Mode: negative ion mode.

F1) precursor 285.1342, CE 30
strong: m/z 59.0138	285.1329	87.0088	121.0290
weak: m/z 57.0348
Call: The ion is C14H21O6-. tR 907 s.
Peaks: m/z 285.1329 C14H21O6- (precursor) | m/z 121.0290 C7H5O2- | m/z 87.0088 C3H3O3- | m/z 59.0138 C2H3O2- | m/z 57.0348 C3H5O-

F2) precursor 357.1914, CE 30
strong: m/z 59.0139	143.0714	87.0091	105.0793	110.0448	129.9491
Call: The ion is C18H29O7-. tR 908 s.
Peaks: m/z 143.0714 C7H11O3- | m/z 87.0091 C3H3O3- | m/z 59.0139 C2H3O2-

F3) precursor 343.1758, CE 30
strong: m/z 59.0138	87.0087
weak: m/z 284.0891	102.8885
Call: The ion is C17H27O7-. tR 908 s.
Peaks: m/z 87.0087 C3H3O3- | m/z 59.0138 C2H3O2-

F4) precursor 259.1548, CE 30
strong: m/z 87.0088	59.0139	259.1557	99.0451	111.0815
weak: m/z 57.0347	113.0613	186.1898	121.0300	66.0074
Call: The ion is C13H23O5-. tR 907 s.
Peaks: m/z 259.1557 C13H23O5- (precursor) | m/z 121.0300 C7H5O2- | m/z 113.0613 C6H9O2- | m/z 111.0815 C7H11O- | m/z 99.0451 C5H7O2- | m/z 87.0088 C3H3O3- | m/z 59.0139 C2H3O2- | m/z 57.0347 C3H5O-

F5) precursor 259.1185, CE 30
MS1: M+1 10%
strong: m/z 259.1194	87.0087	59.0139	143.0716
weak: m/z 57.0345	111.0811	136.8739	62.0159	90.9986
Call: The ion is C12H19O6-. tR 905 s.
Peaks: m/z 259.1194 C12H19O6- (precursor) | m/z 143.0716 C7H11O3- | m/z 111.0811 C7H11O- | m/z 87.0087 C3H3O3- | m/z 59.0139 C2H3O2- | m/z 57.0345 C3H5O-

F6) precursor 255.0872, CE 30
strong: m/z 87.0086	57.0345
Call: The ion is C12H15O6-. tR 907 s.
Peaks: m/z 87.0086 C3H3O3- | m/z 57.0345 C3H5O-

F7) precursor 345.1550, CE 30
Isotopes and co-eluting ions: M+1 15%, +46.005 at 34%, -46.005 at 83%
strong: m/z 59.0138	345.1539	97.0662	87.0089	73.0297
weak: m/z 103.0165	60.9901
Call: Tentative composition C16H25O8-. tR 908 s.
Peaks: m/z 345.1539 C16H25O8- (precursor) | m/z 97.0662 C6H9O- | m/z 87.0089 C3H3O3- | m/z 73.0297 C3H5O2- | m/z 59.0138 C2H3O2-

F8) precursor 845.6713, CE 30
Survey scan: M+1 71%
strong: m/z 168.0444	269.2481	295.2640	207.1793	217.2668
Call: Unassigned. tR 904 s.

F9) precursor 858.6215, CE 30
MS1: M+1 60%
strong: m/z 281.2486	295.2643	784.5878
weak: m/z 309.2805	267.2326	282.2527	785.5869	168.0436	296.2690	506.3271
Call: Head-group and chain ions give phosphatidylcholine: PC 18:1_19:1, C45H86NO8P, [M+CH3COO]-. tR 906 s.
Peaks: m/z 784.5878 C44H83NO8P- | m/z 309.2805 C20H37O2- | m/z 295.2643 C19H35O2- | m/z 281.2486 C18H33O2- | m/z 267.2326 C17H31O2- | m/z 168.0436 C4H11NO4P-

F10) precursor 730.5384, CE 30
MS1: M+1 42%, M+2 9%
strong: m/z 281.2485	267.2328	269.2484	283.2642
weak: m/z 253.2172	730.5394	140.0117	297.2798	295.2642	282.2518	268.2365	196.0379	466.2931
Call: Lipid: PE 35:1 (C40H78NO8P, [M-H]-). tR 906 s.
Peaks: m/z 730.5394 C40H77NO8P- (precursor) | m/z 466.2931 C22H45NO7P- | m/z 297.2798 C19H37O2- | m/z 295.2642 C19H35O2- | m/z 283.2642 C18H35O2- | m/z 281.2485 C18H33O2- | m/z 269.2484 C17H33O2- | m/z 267.2328 C17H31O2- | m/z 253.2172 C16H29O2- | m/z 196.0379 C5H11NO5P- | m/z 140.0117 C2H7NO4P-

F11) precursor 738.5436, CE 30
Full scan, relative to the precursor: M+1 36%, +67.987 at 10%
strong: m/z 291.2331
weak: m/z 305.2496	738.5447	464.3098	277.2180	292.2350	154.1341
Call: Tentative composition C42H77NO7P-. tR 907 s.
Peaks: m/z 738.5447 C42H77NO7P- (precursor) | m/z 291.2331 C19H31O2- | m/z 277.2180 C18H29O2-

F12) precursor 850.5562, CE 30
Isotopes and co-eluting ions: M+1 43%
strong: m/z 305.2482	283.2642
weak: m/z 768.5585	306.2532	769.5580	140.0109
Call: No annotation. tR 903 s.

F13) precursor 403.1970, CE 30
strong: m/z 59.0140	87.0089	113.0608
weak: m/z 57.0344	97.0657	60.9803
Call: The ion is C19H31O9-. tR 904 s.
Peaks: m/z 113.0608 C6H9O2- | m/z 97.0657 C6H9O- | m/z 87.0089 C3H3O3- | m/z 59.0140 C2H3O2- | m/z 57.0344 C3H5O-

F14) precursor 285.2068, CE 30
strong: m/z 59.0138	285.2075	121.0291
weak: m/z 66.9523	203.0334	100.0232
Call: The ion is C16H29O4-. tR 909 s.
Peaks: m/z 285.2075 C16H29O4- (precursor) | m/z 121.0291 C7H5O2- | m/z 59.0138 C2H3O2-

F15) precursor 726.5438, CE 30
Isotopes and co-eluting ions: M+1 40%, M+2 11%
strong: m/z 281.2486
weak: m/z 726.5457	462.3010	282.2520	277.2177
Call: Lipid PE O-36:3 (C41H78NO7P, [M-H]-); chains and positions are not fixed. tR 903 s.
Peaks: m/z 726.5457 C41H77NO7P- (precursor) | m/z 281.2486 C18H33O2- | m/z 277.2177 C18H29O2-

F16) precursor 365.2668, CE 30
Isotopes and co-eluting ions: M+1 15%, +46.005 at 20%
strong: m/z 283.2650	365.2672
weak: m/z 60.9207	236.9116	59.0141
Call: The ion is C20H38NaO4-. Another ion of the same compound would help confirm this. tR 909 s.
Peaks: m/z 365.2672 C20H38NaO4- (precursor) | m/z 283.2650 C18H35O2- | m/z 59.0141 C2H3O2-

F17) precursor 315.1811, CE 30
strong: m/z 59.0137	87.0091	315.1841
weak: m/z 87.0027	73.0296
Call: The ion is C16H27O6-. tR 907 s.
Peaks: m/z 315.1841 C16H27O6- (precursor) | m/z 87.0091 C3H3O3- | m/z 73.0296 C3H5O2- | m/z 59.0137 C2H3O2-

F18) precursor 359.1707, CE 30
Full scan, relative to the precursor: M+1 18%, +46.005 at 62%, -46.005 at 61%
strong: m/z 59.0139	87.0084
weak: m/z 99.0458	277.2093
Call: The ion is C17H27O8-. tR 908 s.
Peaks: m/z 99.0458 C5H7O2- | m/z 87.0084 C3H3O3- | m/z 59.0139 C2H3O2-

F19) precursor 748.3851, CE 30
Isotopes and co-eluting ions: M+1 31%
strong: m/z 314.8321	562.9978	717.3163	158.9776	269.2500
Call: No annotation. tR 906 s.

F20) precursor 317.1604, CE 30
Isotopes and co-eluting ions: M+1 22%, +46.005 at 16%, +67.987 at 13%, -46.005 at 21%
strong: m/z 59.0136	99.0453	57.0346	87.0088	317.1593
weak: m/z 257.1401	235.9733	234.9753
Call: The ion is C15H25O7-. tR 905 s.
Peaks: m/z 317.1593 C15H25O7- (precursor) | m/z 257.1401 C13H21O5- | m/z 99.0453 C5H7O2- | m/z 87.0088 C3H3O3- | m/z 59.0136 C2H3O2- | m/z 57.0346 C3H5O-

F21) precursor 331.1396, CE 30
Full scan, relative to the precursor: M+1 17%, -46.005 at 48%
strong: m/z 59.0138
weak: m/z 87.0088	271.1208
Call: The ion is C15H23O8-. tR 908 s.
Peaks: m/z 87.0088 C3H3O3- | m/z 59.0138 C2H3O2-

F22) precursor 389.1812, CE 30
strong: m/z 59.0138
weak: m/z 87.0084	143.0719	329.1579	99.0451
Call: The ion is C18H29O9-. tR 905 s.
Peaks: m/z 143.0719 C7H11O3- | m/z 99.0451 C5H7O2- | m/z 87.0084 C3H3O3- | m/z 59.0138 C2H3O2-

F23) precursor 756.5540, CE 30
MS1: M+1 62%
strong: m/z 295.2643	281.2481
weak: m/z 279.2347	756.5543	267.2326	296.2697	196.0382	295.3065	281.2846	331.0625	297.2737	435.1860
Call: PE 18:1_19:1, C42H80NO8P, [M-H]-; phosphatidylethanolamine by its class-specific fragments. tR 904 s.
Peaks: m/z 756.5543 C42H79NO8P- (precursor) | m/z 295.2643 C19H35O2- | m/z 281.2846 C19H37O- | m/z 281.2481 C18H33O2- | m/z 267.2326 C17H31O2- | m/z 196.0382 C5H11NO5P-

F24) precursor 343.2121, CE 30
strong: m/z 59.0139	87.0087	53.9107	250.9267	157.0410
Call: The ion is C18H31O6-. tR 907 s.
Peaks: m/z 87.0087 C3H3O3- | m/z 59.0139 C2H3O2-

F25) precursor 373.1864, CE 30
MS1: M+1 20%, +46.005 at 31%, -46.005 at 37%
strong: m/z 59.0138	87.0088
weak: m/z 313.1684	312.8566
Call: The ion is C18H29O8-. tR 905 s.
Peaks: m/z 87.0088 C3H3O3- | m/z 59.0138 C2H3O2-

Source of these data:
Sample origin: Caenorhabditis elegans
Instrument: Thermo Orbitrap ID-X Tribrid
Genotype: osm-8(dr170) mutant
Material: whole worms (day 1 adults)
Method: negative mode lipidomics, C18
Time: day 1 adult
Medium: NGM plates with OP50, 51 mM NaCl
Run details: sample source: C.Elegans tissue
Dataset: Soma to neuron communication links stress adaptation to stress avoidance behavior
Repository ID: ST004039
